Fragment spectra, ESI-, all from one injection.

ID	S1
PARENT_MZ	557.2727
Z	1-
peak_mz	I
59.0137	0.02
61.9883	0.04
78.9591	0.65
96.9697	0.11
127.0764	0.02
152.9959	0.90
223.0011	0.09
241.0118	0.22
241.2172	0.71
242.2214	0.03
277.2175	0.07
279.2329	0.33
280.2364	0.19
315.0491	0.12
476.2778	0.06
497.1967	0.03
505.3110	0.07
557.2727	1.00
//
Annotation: lysophosphatidylinositol; LPI 15:0; C24H47O12P; [M-H]-. CE 27.5.
Peak formulas, by exact mass: 78.9591 = O3P- | 96.9697 = H2O4P- | 152.9959 = C3H6O5P- | 223.0011 = C6H8O7P- | 241.0118 = C6H10O8P- | 241.2172 = C15H29O2- | 315.0491 = C9H16O10P- | 557.2727 = precursor

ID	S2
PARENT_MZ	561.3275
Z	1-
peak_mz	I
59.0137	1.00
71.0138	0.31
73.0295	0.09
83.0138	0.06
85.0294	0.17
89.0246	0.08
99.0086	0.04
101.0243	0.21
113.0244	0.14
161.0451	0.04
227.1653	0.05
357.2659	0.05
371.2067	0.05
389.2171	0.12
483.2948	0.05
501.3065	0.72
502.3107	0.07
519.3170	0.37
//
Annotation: Composition C28H49O11-; not identified further. CE 27.5.
Peak formulas, by exact mass: 59.0137 = C2H3O2- | 71.0138 = C3H3O2- | 73.0295 = C3H5O2- | 83.0138 = C4H3O2- | 85.0294 = C4H5O2- | 89.0246 = C3H5O3- | 99.0086 = C4H3O3- | 101.0243 = C4H5O3- | 113.0244 = C5H5O3- | 161.0451 = C6H9O5- | 227.1653 = C13H23O3- | 357.2659 = C20H37O5-

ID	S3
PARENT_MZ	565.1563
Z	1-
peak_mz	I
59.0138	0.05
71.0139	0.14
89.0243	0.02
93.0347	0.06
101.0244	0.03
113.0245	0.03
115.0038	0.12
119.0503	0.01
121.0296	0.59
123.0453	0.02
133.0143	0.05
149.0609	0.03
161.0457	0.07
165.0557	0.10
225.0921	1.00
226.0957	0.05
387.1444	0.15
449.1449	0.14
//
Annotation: C26H29O14-; most likely C26H30O14 as [M-H]-. No structure assigned. CE 27.5.
Peak formulas, by exact mass: 59.0138 = C2H3O2- | 71.0139 = C3H3O2- | 93.0347 = C6H5O- | 115.0038 = C4H3O4- | 121.0296 = C7H5O2- | 133.0143 = C4H5O5- | 161.0457 = C6H9O5- | 165.0557 = C9H9O3- | 225.0921 = C15H13O2-

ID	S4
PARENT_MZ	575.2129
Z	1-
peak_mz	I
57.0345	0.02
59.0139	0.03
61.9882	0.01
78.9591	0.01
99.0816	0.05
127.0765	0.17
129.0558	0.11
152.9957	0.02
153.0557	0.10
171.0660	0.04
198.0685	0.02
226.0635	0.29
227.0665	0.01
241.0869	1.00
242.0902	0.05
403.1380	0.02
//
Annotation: C29H35O12-; most likely C29H36O12 as [M-H]-. No structure assigned. Class: Stilbenes. CE 27.5.
Peak formulas, by exact mass: 99.0816 = C6H11O- | 127.0765 = C7H11O2- | 129.0558 = C6H9O3- | 153.0557 = C8H9O3- | 226.0635 = C14H10O3-• | 241.0869 = C15H13O3-

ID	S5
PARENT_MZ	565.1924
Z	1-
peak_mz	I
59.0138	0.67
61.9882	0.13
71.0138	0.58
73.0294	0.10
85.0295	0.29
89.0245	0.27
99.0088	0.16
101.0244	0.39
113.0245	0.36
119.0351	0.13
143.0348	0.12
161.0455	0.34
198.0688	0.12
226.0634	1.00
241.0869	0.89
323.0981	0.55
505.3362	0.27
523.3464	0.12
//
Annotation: Composition C27H33O13-; not identified further. CE 27.5.
Peak formulas, by exact mass: 59.0138 = C2H3O2- | 71.0138 = C3H3O2- | 73.0294 = C3H5O2- | 85.0295 = C4H5O2- | 89.0245 = C3H5O3- | 99.0088 = C4H3O3- | 101.0244 = C4H5O3- | 113.0245 = C5H5O3- | 119.0351 = C4H7O4- | 143.0348 = C6H7O4- | 161.0455 = C6H9O5- | 198.0688 = C13H10O2-• | 226.0634 = C14H10O3-• | 241.0869 = C15H13O3-

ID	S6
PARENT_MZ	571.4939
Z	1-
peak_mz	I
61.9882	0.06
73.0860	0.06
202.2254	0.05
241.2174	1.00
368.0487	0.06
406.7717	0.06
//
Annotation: Composition C34H67O6-; not identified further. Class: Glycerolipids. CE 27.5.
Peak formulas, by exact mass: 241.2174 = C15H29O2-

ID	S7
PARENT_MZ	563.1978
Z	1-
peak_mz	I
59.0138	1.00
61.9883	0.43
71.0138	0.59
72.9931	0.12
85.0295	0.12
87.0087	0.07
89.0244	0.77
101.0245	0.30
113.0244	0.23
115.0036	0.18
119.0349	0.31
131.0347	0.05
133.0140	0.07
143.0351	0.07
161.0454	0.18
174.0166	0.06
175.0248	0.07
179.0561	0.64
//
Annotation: Composition C24H35O15-; not identified further. CE 27.5.
Peak formulas, by exact mass: 59.0138 = C2H3O2- | 71.0138 = C3H3O2- | 72.9931 = C2HO3- | 85.0295 = C4H5O2- | 87.0087 = C3H3O3- | 89.0244 = C3H5O3- | 101.0245 = C4H5O3- | 113.0244 = C5H5O3- | 115.0036 = C4H3O4- | 119.0349 = C4H7O4- | 131.0347 = C5H7O4- | 133.0140 = C4H5O5- | 143.0351 = C6H7O4- | 161.0454 = C6H9O5- | 175.0248 = C6H7O6- | 179.0561 = C6H11O6-

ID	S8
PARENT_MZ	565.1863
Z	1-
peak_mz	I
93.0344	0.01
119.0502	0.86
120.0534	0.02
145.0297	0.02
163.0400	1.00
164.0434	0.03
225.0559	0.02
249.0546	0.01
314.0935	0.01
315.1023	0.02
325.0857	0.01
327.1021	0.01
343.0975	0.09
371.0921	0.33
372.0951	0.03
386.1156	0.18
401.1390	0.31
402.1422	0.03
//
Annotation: Composition C34H29O8-; not identified further. CE 27.5.
Peak formulas, by exact mass: 119.0502 = C8H7O- | 163.0400 = C9H7O3-

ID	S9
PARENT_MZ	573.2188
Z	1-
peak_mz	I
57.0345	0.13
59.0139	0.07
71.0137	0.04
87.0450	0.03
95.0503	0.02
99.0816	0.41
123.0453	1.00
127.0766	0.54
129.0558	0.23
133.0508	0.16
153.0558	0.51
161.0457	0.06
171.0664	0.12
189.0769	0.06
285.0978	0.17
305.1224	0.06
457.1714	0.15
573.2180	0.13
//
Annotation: C26H37O14-; most likely C26H38O14 as [M-H]-. No structure assigned. CE 27.5.
Peak formulas, by exact mass: 57.0345 = C3H5O- | 59.0139 = C2H3O2- | 99.0816 = C6H11O- | 123.0453 = C7H7O2- | 127.0766 = C7H11O2- | 129.0558 = C6H9O3- | 133.0508 = C5H9O4- | 153.0558 = C8H9O3- | 161.0457 = C6H9O5- | 171.0664 = C8H11O4- | 189.0769 = C8H13O5- | 573.2180 = precursor

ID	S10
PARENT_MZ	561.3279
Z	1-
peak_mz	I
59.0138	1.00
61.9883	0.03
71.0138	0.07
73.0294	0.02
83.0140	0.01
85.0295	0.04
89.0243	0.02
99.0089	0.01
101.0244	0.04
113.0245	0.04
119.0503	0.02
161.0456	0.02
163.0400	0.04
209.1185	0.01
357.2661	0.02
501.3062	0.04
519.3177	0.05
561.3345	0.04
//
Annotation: Ion formula probably C28H49O11-. CE 27.5.
Peak formulas, by exact mass: 59.0138 = C2H3O2- | 71.0138 = C3H3O2- | 101.0244 = C4H5O3- | 163.0400 = C9H7O3- | 519.3177 = C26H47O10- loss of C2H2O | 561.3345 = precursor

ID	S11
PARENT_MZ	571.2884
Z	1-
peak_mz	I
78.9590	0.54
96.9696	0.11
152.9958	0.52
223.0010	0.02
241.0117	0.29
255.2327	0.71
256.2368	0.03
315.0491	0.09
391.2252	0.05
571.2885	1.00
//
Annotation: Lipid: LPI 16:0 (C25H49O12P, [M-H]-). Branching and the place of the chain on the backbone are not determined. CE 27.5.
Peak formulas, by exact mass: 78.9590 = O3P- | 96.9696 = H2O4P- | 152.9958 = C3H6O5P- | 241.0117 = C6H10O8P- | 315.0491 = C9H16O10P- | 571.2885 = precursor

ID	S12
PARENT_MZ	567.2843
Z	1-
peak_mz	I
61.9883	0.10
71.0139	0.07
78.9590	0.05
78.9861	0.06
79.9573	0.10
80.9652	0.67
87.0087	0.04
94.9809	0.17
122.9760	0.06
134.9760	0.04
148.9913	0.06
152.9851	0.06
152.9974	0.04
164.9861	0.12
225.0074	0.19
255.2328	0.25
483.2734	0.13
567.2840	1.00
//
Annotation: Composition C26H47O11S-; not identified further. Class: Glycerolipids. CE 27.5.
Peak formulas, by exact mass: 71.0139 = C3H3O2- | 78.9861 = CH3O2S- | 80.9652 = HO3S- | 87.0087 = C3H3O3- | 94.9809 = CH3O3S- | 122.9760 = C2H3O4S- | 134.9760 = C3H3O4S- | 148.9913 = C4H5O4S- | 164.9861 = C4H5O5S- | 225.0074 = C6H9O7S- | 255.2328 = C16H31O2- | 567.2840 = precursor

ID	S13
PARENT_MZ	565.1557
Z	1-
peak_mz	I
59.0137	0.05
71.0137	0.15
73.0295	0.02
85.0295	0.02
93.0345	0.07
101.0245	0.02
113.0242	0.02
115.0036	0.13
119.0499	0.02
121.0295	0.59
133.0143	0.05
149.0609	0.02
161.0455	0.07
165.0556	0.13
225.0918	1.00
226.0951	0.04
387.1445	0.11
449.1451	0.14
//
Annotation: C26H29O14-; most likely C26H30O14 as [M-H]-. No structure assigned. CE 27.5.
Peak formulas, by exact mass: 59.0137 = C2H3O2- | 71.0137 = C3H3O2- | 93.0345 = C6H5O- | 115.0036 = C4H3O4- | 121.0295 = C7H5O2- | 133.0143 = C4H5O5- | 161.0455 = C6H9O5- | 165.0556 = C9H9O3- | 225.0918 = C15H13O2-

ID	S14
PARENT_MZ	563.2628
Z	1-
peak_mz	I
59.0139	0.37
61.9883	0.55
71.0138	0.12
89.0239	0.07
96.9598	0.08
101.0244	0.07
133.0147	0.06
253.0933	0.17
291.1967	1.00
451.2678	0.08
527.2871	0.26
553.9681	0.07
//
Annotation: Composition C27H44ClO10-; not identified further. CE 27.5.
Peak formulas, by exact mass: 59.0139 = C2H3O2- | 71.0138 = C3H3O2- | 89.0239 = C3H5O3- | 101.0244 = C4H5O3- | 133.0147 = C4H5O5- | 253.0933 = C9H17O8- | 291.1967 = C18H27O3- | 527.2871 = C27H43O10- loss of HCl

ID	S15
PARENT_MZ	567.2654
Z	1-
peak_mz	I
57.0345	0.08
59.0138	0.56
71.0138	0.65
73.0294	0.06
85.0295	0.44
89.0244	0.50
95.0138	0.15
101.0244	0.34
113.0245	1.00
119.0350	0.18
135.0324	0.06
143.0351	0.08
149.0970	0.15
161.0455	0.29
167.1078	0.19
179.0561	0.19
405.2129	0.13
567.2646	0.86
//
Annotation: C25H43O14-; most likely C25H44O14 as [M-H]-. No structure assigned. CE 27.5.
Peak formulas, by exact mass: 57.0345 = C3H5O- | 59.0138 = C2H3O2- | 71.0138 = C3H3O2- | 73.0294 = C3H5O2- | 85.0295 = C4H5O2- | 89.0244 = C3H5O3- | 95.0138 = C5H3O2- | 101.0244 = C4H5O3- | 113.0245 = C5H5O3- | 119.0350 = C4H7O4- | 143.0351 = C6H7O4- | 149.0970 = C10H13O- | 161.0455 = C6H9O5- | 167.1078 = C10H15O2- | 179.0561 = C6H11O6- | 567.2646 = precursor

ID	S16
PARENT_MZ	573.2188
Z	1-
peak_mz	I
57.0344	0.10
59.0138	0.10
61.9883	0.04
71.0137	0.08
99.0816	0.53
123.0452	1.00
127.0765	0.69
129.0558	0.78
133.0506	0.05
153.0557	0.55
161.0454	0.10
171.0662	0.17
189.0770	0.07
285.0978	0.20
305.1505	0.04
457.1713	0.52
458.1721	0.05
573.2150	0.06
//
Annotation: C26H37O14-; most likely C26H38O14 as [M-H]-. No structure assigned. CE 27.5.
Peak formulas, by exact mass: 57.0344 = C3H5O- | 59.0138 = C2H3O2- | 71.0137 = C3H3O2- | 99.0816 = C6H11O- | 123.0452 = C7H7O2- | 127.0765 = C7H11O2- | 129.0558 = C6H9O3- | 133.0506 = C5H9O4- | 153.0557 = C8H9O3- | 161.0454 = C6H9O5- | 171.0662 = C8H11O4- | 189.0770 = C8H13O5- | 573.2150 = precursor

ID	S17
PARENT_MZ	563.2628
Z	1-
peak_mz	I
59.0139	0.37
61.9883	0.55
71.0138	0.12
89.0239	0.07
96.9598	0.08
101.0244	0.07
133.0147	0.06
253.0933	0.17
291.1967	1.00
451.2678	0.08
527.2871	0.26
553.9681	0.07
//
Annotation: Composition C27H44ClO10-; not identified further. CE 27.5.
Peak formulas, by exact mass: 59.0139 = C2H3O2- | 71.0138 = C3H3O2- | 89.0239 = C3H5O3- | 101.0244 = C4H5O3- | 133.0147 = C4H5O5- | 253.0933 = C9H17O8- | 291.1967 = C18H27O3- | 527.2871 = C27H43O10- loss of HCl

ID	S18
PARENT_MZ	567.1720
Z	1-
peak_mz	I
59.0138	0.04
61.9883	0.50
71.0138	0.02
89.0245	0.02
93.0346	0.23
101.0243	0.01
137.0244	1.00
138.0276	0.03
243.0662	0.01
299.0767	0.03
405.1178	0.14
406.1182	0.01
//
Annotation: Composition C26H31O14-; not identified further. CE 27.5.
Peak formulas, by exact mass: 59.0138 = C2H3O2- | 93.0346 = C6H5O- | 137.0244 = C7H5O3-

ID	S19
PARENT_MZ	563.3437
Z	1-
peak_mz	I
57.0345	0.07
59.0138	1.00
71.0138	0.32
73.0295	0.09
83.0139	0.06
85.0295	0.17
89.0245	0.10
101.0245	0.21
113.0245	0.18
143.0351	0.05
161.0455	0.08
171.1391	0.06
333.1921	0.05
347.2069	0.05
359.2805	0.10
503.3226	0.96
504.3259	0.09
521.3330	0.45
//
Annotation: Composition C28H51O11-; not identified further. CE 27.5.
Peak formulas, by exact mass: 57.0345 = C3H5O- | 59.0138 = C2H3O2- | 71.0138 = C3H3O2- | 73.0295 = C3H5O2- | 83.0139 = C4H3O2- | 85.0295 = C4H5O2- | 89.0245 = C3H5O3- | 101.0245 = C4H5O3- | 113.0245 = C5H5O3- | 143.0351 = C6H7O4- | 161.0455 = C6H9O5- | 171.1391 = C10H19O2- | 333.1921 = C16H29O7- | 359.2805 = C20H39O5- | 503.3226 = C26H47O9- loss of C2H4O2

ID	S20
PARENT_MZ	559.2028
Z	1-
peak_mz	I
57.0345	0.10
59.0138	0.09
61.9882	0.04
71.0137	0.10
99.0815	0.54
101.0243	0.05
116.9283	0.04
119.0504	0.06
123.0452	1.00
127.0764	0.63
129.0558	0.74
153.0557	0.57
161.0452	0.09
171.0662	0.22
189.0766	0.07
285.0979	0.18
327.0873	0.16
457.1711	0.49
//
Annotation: Composition C25H35O14-; not identified further. CE 27.5.
Peak formulas, by exact mass: 57.0345 = C3H5O- | 59.0138 = C2H3O2- | 71.0137 = C3H3O2- | 99.0815 = C6H11O- | 101.0243 = C4H5O3- | 119.0504 = C8H7O- | 123.0452 = C7H7O2- | 127.0764 = C7H11O2- | 129.0558 = C6H9O3- | 153.0557 = C8H9O3- | 161.0452 = C6H9O5- | 171.0662 = C8H11O4- | 189.0766 = C8H13O5-

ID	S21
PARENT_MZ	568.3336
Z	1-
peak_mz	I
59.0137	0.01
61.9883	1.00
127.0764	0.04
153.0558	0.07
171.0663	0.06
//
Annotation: Formula only (level 4): ion C26H50NO12-; adduct uncertain. CE 27.5.
Peak formulas, by exact mass: 127.0764 = C7H11O2- | 153.0558 = C8H9O3- | 171.0663 = C8H11O4-

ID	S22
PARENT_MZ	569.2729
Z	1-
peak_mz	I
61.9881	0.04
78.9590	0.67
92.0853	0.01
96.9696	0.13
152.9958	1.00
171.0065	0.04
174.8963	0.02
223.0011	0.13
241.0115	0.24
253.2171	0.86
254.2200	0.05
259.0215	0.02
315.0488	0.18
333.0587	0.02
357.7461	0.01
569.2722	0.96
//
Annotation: Fragments are those of a lysophosphatidylinositol. Mass fits LPI 16:1, C25H47O12P, as [M-H]-. CE 27.5.
Peak formulas, by exact mass: 78.9590 = O3P- | 96.9696 = H2O4P- | 152.9958 = C3H6O5P- | 223.0011 = C6H8O7P- | 315.0488 = C9H16O10P- | 569.2722 = precursor

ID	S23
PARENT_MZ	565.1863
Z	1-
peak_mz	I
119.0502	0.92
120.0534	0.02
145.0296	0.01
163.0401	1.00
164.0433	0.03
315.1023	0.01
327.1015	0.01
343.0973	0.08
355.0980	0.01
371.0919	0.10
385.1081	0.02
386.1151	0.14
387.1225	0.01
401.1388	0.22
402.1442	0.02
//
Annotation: Composition C34H29O8-; not identified further. CE 27.5.
Peak formulas, by exact mass: 119.0502 = C8H7O- | 163.0401 = C9H7O3-

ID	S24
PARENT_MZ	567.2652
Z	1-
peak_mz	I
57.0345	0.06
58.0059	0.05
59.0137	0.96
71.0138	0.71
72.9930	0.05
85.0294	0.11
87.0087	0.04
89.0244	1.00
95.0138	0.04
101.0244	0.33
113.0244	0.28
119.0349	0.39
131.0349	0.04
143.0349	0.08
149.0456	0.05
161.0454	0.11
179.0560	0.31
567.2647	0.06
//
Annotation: C25H43O14-; most likely C25H44O14 as [M-H]-. No structure assigned. CE 27.5.
Peak formulas, by exact mass: 57.0345 = C3H5O- | 59.0137 = C2H3O2- | 71.0138 = C3H3O2- | 72.9930 = C2HO3- | 85.0294 = C4H5O2- | 87.0087 = C3H3O3- | 89.0244 = C3H5O3- | 95.0138 = C5H3O2- | 101.0244 = C4H5O3- | 113.0244 = C5H5O3- | 119.0349 = C4H7O4- | 131.0349 = C5H7O4- | 143.0349 = C6H7O4- | 149.0456 = C5H9O5- | 161.0454 = C6H9O5- | 179.0560 = C6H11O6- | 567.2647 = precursor

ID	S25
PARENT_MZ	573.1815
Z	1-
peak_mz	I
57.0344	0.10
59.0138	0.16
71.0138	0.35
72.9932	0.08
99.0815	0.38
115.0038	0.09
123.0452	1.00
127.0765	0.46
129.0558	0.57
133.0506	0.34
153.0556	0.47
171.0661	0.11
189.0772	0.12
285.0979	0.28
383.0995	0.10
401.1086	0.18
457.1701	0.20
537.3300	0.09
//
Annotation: C25H33O15-; most likely C25H34O15 as [M-H]-. No structure assigned. CE 27.5.
Peak formulas, by exact mass: 57.0344 = C3H5O- | 59.0138 = C2H3O2- | 71.0138 = C3H3O2- | 72.9932 = C2HO3- | 99.0815 = C6H11O- | 115.0038 = C4H3O4- | 123.0452 = C7H7O2- | 127.0765 = C7H11O2- | 129.0558 = C6H9O3- | 133.0506 = C5H9O4- | 153.0556 = C8H9O3- | 171.0661 = C8H11O4- | 189.0772 = C8H13O5- | 285.0979 = C13H17O7- | 383.0995 = C17H19O10-

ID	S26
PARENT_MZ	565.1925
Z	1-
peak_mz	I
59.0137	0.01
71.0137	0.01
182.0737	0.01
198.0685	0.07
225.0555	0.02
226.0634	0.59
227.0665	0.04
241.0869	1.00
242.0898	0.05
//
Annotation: C27H33O13-; most likely C27H34O13 as [M-H]-. No structure assigned. Class: Stilbenes. CE 27.5.
Peak formulas, by exact mass: 226.0634 = C14H10O3-• | 241.0869 = C15H13O3-

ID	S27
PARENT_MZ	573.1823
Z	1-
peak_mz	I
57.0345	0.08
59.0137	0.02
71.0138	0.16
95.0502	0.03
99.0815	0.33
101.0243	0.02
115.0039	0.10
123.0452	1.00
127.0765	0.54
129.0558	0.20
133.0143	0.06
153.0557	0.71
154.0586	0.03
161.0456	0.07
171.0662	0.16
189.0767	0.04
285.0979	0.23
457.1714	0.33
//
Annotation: C25H33O15-; most likely C25H34O15 as [M-H]-. No structure assigned. CE 27.5.
Peak formulas, by exact mass: 57.0345 = C3H5O- | 71.0138 = C3H3O2- | 99.0815 = C6H11O- | 115.0039 = C4H3O4- | 123.0452 = C7H7O2- | 127.0765 = C7H11O2- | 129.0558 = C6H9O3- | 133.0143 = C4H5O5- | 153.0557 = C8H9O3- | 161.0456 = C6H9O5- | 171.0662 = C8H11O4-

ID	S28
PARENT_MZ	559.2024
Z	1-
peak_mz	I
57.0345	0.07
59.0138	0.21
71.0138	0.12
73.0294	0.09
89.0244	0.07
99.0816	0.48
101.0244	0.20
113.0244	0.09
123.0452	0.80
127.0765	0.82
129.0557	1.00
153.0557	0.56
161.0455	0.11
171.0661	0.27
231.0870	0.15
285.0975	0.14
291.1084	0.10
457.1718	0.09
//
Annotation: Composition C25H35O14-; not identified further. CE 27.5.
Peak formulas, by exact mass: 57.0345 = C3H5O- | 59.0138 = C2H3O2- | 71.0138 = C3H3O2- | 73.0294 = C3H5O2- | 89.0244 = C3H5O3- | 99.0816 = C6H11O- | 101.0244 = C4H5O3- | 113.0244 = C5H5O3- | 123.0452 = C7H7O2- | 127.0765 = C7H11O2- | 129.0557 = C6H9O3- | 153.0557 = C8H9O3- | 161.0455 = C6H9O5- | 171.0661 = C8H11O4- | 457.1718 = C21H29O11-

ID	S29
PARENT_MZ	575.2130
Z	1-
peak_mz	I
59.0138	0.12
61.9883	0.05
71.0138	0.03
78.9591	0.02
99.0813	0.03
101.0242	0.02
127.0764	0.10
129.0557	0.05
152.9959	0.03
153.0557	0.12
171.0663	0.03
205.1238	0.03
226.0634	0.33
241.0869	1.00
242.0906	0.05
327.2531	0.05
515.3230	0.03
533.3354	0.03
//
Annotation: C29H35O12-; most likely C29H36O12 as [M-H]-. No structure assigned. Class: Stilbenes. CE 27.5.
Peak formulas, by exact mass: 59.0138 = C2H3O2- | 127.0764 = C7H11O2- | 129.0557 = C6H9O3- | 153.0557 = C8H9O3- | 226.0634 = C14H10O3-• | 241.0869 = C15H13O3-

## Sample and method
Source given for the study: Bletilla striata
Acquired on: Q Exactive
Study: Reference metabolome of Bletilla striata, several tissues, redundant spectra removed
